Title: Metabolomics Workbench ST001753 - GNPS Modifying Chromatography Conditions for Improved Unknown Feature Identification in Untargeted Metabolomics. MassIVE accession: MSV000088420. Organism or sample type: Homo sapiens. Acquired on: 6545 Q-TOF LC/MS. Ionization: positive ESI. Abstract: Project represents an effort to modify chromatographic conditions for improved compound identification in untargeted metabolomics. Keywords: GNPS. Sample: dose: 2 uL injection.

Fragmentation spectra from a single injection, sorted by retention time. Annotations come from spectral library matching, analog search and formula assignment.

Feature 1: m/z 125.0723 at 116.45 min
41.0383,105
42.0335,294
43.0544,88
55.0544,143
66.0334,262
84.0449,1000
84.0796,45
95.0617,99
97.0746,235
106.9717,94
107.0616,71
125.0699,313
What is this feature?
Composition C6H9N2O+; not identified further. Estimated probability 0.92.
Peak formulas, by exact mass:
125.0699 C6H9N2O+ (precursor)
84.0449 C4H6NO+ (C2H3N lost)
66.0334 C4H4N+ (C2H5NO lost)
55.0544 C4H7+ (C2H2N2O lost)
43.0544 C3H7+ (C3H2N2O lost)
42.0335 C2H4N+ (C4H5NO lost)
41.0383 C3H5+ (C3H4N2O lost)

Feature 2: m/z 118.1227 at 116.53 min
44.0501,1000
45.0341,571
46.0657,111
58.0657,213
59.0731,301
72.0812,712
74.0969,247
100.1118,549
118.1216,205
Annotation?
Putatively N,N-Diethylethanolamine (C6H15NO, [M+H]+): CCN(CC)CCO No standard was run, so an isomer is possible.
Peak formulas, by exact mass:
118.1216 C6H16NO+ (precursor)
100.1118 C6H14N+ (H2O lost)
74.0969 C4H12N+ (C2H4O lost)
72.0812 C4H10N+ (C2H6O lost)
58.0657 C3H8N+ (C3H8O lost)
46.0657 C2H8N+ (C4H8O lost)
45.0341 C2H5O+ (C4H11N lost)
44.0501 C2H6N+ (C4H10O lost)

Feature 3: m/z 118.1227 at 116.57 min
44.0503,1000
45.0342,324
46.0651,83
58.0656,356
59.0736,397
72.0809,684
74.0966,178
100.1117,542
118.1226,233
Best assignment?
[M+H]+, C6H15NO, N(CC)(CC)CCO, N,N-Diethylethanolamine [level 2] Isomers are not excluded.
Peak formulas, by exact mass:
118.1226 C6H16NO+ (precursor)
100.1117 C6H14N+ (H2O lost)
74.0966 C4H12N+ (C2H4O lost)
72.0809 C4H10N+ (C2H6O lost)
58.0656 C3H8N+ (C3H8O lost)
46.0651 C2H8N+ (C4H8O lost)
45.0342 C2H5O+ (C4H11N lost)
44.0503 C2H6N+ (C4H10O lost)

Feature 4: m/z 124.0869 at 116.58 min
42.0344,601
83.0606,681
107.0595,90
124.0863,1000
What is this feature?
Composition C6H10N3+; not identified further. May be an in-source fragment. Estimated probability 1.00.
Peak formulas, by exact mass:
124.0863 C6H10N3+ (precursor)
107.0595 C6H7N2+ (NH3 lost)
83.0606 C4H7N2+ (C2H3N lost)
42.0344 C2H4N+ (C4H6N2 lost)

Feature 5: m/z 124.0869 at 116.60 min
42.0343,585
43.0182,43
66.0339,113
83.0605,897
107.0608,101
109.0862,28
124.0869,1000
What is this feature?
Composition C6H10N3+; not identified further. May be an in-source fragment. Estimated probability 1.00.
Peak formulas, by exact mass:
124.0869 C6H10N3+ (precursor)
107.0608 C6H7N2+ (NH3 lost)
83.0605 C4H7N2+ (C2H3N lost)
66.0339 C4H4N+ (C2H6N2 lost)
42.0343 C2H4N+ (C4H6N2 lost)

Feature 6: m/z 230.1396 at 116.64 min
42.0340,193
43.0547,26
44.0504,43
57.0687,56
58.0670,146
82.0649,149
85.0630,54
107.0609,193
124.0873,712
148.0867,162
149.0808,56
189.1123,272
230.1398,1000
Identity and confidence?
Composition C12H16N5+; not identified further. Class: Diazines. Estimated probability 0.94.
Peak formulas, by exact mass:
230.1398 C12H16N5+ (precursor)
189.1123 C10H13N4+ (C2H3N lost)
148.0867 C8H10N3+ (C4H6N2 lost)
124.0873 C6H10N3+
107.0609 C6H7N2+
82.0649 C5H8N+
57.0687 C4H9+
44.0504 C2H6N+
42.0340 C2H4N+

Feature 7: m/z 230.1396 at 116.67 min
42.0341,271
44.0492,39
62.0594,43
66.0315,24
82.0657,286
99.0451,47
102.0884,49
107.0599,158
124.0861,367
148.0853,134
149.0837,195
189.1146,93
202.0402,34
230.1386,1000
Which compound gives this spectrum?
Composition C12H16N5+; not identified further. Class: Diazines. Estimated probability 0.94.
Peak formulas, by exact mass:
230.1386 C12H16N5+ (precursor)
124.0861 C6H10N3+
107.0599 C6H7N2+
82.0657 C5H8N+
44.0492 C2H6N+
42.0341 C2H4N+

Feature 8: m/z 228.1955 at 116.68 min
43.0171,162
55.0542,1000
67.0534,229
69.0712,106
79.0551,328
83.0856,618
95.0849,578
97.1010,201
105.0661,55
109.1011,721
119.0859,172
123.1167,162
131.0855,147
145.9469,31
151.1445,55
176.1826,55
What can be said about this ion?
Composition C13H26NO2+; not identified further. Estimated probability 0.98.
Peak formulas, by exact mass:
123.1167 C9H15+
119.0859 C9H11+
109.1011 C8H13+
97.1010 C7H13+
95.0849 C7H11+
83.0856 C6H11+
67.0534 C5H7+
55.0542 C4H7+
43.0171 C2H3O+

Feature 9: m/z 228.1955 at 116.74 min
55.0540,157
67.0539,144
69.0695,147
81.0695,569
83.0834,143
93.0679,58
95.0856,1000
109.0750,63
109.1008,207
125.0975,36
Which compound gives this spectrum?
Composition C13H26NO2+; not identified further. Estimated probability 1.00.
Peak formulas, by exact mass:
109.1008 C8H13+
95.0856 C7H11+
81.0695 C6H9+
69.0695 C5H9+
67.0539 C5H7+
55.0540 C4H7+

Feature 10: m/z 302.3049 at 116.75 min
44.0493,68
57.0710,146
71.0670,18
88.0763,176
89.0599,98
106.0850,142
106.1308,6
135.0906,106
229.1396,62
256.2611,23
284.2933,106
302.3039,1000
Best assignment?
Composition C18H40NO2+; not identified further. Estimated probability 1.00.
Chance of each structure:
stearic acid, CCCCCCCCCCCCCCCCCC(=O)O as [M+NH4]+: 30%
2,2'-(Tetradecylimino)diethanol, CCCCCCCCCCCCCCN(CCO)CCO as [M+H]+: 7%
not listed: 63%
Peak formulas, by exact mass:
302.3039 C18H40NO2+ (precursor)
284.2933 C18H38NO+ (H2O lost)
106.0850 C4H12NO2+
88.0763 C4H10NO+
44.0493 C2H6N+

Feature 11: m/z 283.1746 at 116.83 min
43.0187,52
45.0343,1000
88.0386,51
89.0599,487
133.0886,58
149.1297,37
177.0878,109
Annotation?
[M+H]+ of C12H26O7: Hexaethylene glycol, OCCOCCOCCOCCOCCOCCO, or an isomer much like it. Class: Organooxygen compounds. Estimated probability 0.95.
Chance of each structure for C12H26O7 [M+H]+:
Hexaethylene glycol, OCCOCCOCCOCCOCCOCCO: 48%
not listed: 52%
Peak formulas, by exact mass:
89.0599 C4H9O2+
45.0343 C2H5O+
43.0187 C2H3O+

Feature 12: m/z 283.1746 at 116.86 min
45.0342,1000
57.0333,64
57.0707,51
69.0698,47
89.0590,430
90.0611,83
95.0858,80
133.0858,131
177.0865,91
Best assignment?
[M+H]+ of C12H26O7: Hexaethylene glycol, OCCOCCOCCOCCOCCOCCO, or an isomer much like it. Class: Organooxygen compounds. Estimated probability 0.93.
Chance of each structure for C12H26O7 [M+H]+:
Hexaethylene glycol, OCCOCCOCCOCCOCCOCCO: 47%
not listed: 53%
Peak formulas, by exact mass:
133.0858 C6H13O3+
95.0858 C7H11+
89.0590 C4H9O2+
69.0698 C5H9+
57.0707 C4H9+
57.0333 C3H5O+
45.0342 C2H5O+

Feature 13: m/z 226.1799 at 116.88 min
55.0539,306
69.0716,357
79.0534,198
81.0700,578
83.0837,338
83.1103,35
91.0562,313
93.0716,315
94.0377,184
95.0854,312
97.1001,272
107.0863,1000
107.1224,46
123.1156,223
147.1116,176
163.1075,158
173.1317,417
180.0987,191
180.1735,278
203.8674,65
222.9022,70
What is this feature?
Composition C13H24NO2+; not identified further. Estimated probability 0.96.
Peak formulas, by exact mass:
180.1735 C12H22N+ (CH2O2 lost)
173.1317 C13H17+ (2 H2O + NH3 lost)
123.1156 C9H15+
107.0863 C8H11+
97.1001 C7H13+
95.0854 C7H11+
81.0700 C6H9+
79.0534 C6H7+
55.0539 C4H7+

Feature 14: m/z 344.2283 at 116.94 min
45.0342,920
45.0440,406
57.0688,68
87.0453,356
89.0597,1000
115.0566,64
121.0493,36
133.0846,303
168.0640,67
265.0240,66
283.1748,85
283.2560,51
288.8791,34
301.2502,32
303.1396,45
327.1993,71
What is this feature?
heptaethylene glycol, OCCOCCOCCOCCOCCOCCOCCO; C14H30O8, [M+NH4]+. No standard was run. Class: Organooxygen compounds. Estimated probability 0.94.
Chance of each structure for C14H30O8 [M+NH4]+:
heptaethylene glycol, OCCOCCOCCOCCOCCOCCOCCO: 94%
not listed: 6%
Peak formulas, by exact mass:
327.1993 C14H31O8+ (NH3 lost)
283.1748 C12H27O7+ from *OCCOCCOCCOCCOCCOCCO
133.0846 C6H13O3+ from *CCOCCOCCO
89.0597 C4H9O2+ from *CCOCCO
57.0688 C4H9+
45.0342 C2H5O+

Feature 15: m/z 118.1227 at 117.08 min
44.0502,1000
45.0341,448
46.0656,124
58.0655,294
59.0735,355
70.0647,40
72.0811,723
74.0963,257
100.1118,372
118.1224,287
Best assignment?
Neutral formula C6H15NO ([M+H]+); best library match N,N-Diethylethanolamine, SMILES N(CC)(CC)CCO.
Peak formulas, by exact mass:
118.1224 C6H16NO+ (precursor)
100.1118 C6H14N+ (H2O lost)
74.0963 C4H12N+ (C2H4O lost)
72.0811 C4H10N+ (C2H6O lost)
70.0647 C4H8N+ (C2H8O lost)
58.0655 C3H8N+ (C3H8O lost)
46.0656 C2H8N+ (C4H8O lost)
45.0341 C2H5O+ (C4H11N lost)
44.0502 C2H6N+ (C4H10O lost)

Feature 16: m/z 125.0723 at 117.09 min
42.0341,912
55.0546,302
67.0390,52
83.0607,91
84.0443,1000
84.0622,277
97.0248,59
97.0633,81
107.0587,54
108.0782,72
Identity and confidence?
Composition C6H9N2O+; not identified further. Estimated probability 0.91.
Peak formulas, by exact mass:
84.0443 C4H6NO+ (C2H3N lost)
83.0607 C4H7N2+ (C2H2O lost)
55.0546 C4H7+ (C2H2N2O lost)
42.0341 C2H4N+ (C4H5NO lost)

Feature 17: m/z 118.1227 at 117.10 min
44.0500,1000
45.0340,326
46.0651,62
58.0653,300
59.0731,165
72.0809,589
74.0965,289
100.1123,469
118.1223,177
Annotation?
Neutral formula C6H15NO ([M+H]+); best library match N,N-Diethylethanolamine, SMILES CCN(CC)CCO.
Peak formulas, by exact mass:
118.1223 C6H16NO+ (precursor)
100.1123 C6H14N+ (H2O lost)
74.0965 C4H12N+ (C2H4O lost)
72.0809 C4H10N+ (C2H6O lost)
58.0653 C3H8N+ (C3H8O lost)
46.0651 C2H8N+ (C4H8O lost)
45.0340 C2H5O+ (C4H11N lost)
44.0500 C2H6N+ (C4H10O lost)

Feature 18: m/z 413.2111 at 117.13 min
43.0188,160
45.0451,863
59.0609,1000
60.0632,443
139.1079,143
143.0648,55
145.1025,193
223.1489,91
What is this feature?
Unknown.

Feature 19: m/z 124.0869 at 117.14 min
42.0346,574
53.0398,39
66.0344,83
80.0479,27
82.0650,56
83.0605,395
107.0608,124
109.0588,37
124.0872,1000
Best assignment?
Composition C6H10N3+; not identified further. Estimated probability 1.00.
Peak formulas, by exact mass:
124.0872 C6H10N3+ (precursor)
107.0608 C6H7N2+ (NH3 lost)
83.0605 C4H7N2+ (C2H3N lost)
82.0650 C5H8N+ (CH2N2 lost)
66.0344 C4H4N+ (C2H6N2 lost)
42.0346 C2H4N+ (C4H6N2 lost)

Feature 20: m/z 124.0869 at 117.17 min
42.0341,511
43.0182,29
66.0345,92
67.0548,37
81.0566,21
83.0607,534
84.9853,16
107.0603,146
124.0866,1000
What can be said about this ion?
Composition C6H10N3+; not identified further. May be an in-source fragment. Estimated probability 1.00.
Peak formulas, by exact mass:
124.0866 C6H10N3+ (precursor)
107.0603 C6H7N2+ (NH3 lost)
83.0607 C4H7N2+ (C2H3N lost)
67.0548 C5H7+ (CH3N3 lost)
66.0345 C4H4N+ (C2H6N2 lost)
42.0341 C2H4N+ (C4H6N2 lost)

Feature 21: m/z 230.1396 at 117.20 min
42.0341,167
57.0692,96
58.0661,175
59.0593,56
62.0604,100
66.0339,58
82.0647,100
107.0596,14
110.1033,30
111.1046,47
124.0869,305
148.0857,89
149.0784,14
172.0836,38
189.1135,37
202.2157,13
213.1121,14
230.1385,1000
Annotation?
Composition C12H16N5+; not identified further. Class: Diazines. Estimated probability 0.94.
Peak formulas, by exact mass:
230.1385 C12H16N5+ (precursor)
213.1121 C12H13N4+ (NH3 lost)
189.1135 C10H13N4+ (C2H3N lost)
148.0857 C8H10N3+ (C4H6N2 lost)
124.0869 C6H10N3+
107.0596 C6H7N2+
82.0647 C5H8N+
66.0339 C4H4N+
59.0593 C2H7N2+
57.0692 C4H9+
42.0341 C2H4N+

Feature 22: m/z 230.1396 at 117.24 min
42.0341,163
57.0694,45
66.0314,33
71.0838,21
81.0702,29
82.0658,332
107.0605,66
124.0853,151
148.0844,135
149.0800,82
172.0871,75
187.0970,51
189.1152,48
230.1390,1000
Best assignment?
Likely formula C12H15N5 ([M+H]+, ion C12H16N5+). Class: Diazines. Estimated probability 0.91.
Chance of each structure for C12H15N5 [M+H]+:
Cc1cc(Nc2cc(C)nc(C)n2)nc(C)n1: 21%
Cc1cc(C)nc(Nc2nc(C)cc(C)n2)n1: 19%
not listed: 60%
Peak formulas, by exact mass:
230.1390 C12H16N5+ (precursor)
187.0970 C10H11N4+ (C2H5N lost)
172.0871 C10H10N3+ (C2H6N2 lost)
107.0605 C6H7N2+
82.0658 C5H8N+
81.0702 C6H9+
57.0694 C4H9+
42.0341 C2H4N+

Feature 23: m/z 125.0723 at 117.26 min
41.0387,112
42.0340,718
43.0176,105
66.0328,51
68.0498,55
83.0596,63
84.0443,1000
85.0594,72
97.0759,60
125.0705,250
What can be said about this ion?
Composition C6H9N2O+; not identified further. Estimated probability 0.91.
Peak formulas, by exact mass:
125.0705 C6H9N2O+ (precursor)
97.0759 C5H9N2+ (CO lost)
84.0443 C4H6NO+ (C2H3N lost)
83.0596 C4H7N2+ (C2H2O lost)
68.0498 C4H6N+ (C2H3NO lost)
66.0328 C4H4N+ (C2H5NO lost)
43.0176 C2H3O+ (C4H6N2 lost)
42.0340 C2H4N+ (C4H5NO lost)
41.0387 C3H5+ (C3H4N2O lost)

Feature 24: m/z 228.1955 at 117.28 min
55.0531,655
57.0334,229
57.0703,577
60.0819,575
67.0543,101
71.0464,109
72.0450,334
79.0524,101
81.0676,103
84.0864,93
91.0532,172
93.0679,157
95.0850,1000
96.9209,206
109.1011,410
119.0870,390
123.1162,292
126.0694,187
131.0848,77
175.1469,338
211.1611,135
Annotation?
Composition C13H26NO2+; not identified further. Estimated probability 0.98.
Peak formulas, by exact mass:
175.1469 C13H19+ (2 H2O + NH3 lost)
123.1162 C9H15+
109.1011 C8H13+
95.0850 C7H11+
91.0532 C7H7+
72.0450 C3H6NO+
67.0543 C5H7+
57.0703 C4H9+
57.0334 C3H5O+
55.0531 C4H7+

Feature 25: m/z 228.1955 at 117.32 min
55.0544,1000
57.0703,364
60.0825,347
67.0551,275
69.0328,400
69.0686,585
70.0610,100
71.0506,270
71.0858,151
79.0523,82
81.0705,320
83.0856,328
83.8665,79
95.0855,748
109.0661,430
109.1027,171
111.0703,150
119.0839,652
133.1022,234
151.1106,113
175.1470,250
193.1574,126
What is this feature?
Composition C13H26NO2+; not identified further. Estimated probability 0.99.
Peak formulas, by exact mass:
193.1574 C13H21O+ (H2O + NH3 lost)
175.1470 C13H19+ (2 H2O + NH3 lost)
151.1106 C10H15O+ (C3H11NO lost)
95.0855 C7H11+
83.0856 C6H11+
81.0705 C6H9+
71.0858 C5H11+
69.0328 C4H5O+
67.0551 C5H7+
57.0703 C4H9+
55.0544 C4H7+
